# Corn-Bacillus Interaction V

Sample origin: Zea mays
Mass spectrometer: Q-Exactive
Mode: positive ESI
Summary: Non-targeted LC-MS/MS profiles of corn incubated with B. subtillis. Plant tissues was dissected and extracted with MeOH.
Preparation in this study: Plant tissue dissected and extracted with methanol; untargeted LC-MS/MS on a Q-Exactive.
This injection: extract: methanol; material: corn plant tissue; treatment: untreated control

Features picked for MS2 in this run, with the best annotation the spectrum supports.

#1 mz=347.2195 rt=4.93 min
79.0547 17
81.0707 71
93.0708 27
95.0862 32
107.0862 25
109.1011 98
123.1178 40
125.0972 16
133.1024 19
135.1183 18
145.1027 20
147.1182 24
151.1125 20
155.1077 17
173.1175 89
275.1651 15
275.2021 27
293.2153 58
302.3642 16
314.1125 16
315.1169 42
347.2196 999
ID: The ion is C19H32NaO4+. This ion alone may not settle the call. (p = 0.95)

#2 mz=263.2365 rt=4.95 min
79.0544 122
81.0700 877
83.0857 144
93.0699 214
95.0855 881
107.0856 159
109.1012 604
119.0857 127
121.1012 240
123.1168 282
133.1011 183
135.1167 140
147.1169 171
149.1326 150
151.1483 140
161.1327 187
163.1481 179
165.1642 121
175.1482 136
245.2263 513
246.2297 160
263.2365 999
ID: Main product ions: 245.2263 C18H29+, 123.1168 C9H15+, 121.1012 C9H13+, 109.1012 C8H13+, 95.0855 C7H11+, 81.0700 C6H9+. The ion is C18H31O+. Likely class: Fatty Acyls. (p = 1.00)

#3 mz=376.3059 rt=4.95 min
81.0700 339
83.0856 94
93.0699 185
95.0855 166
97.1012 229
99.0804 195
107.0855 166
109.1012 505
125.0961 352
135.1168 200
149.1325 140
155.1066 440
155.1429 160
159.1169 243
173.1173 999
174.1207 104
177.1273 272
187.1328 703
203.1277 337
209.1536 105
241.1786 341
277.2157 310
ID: C20H42NO5+; most likely C20H38O5 as [M+NH4]+. No structure assigned. Likely class: Fatty Acyls. (p = 0.96)
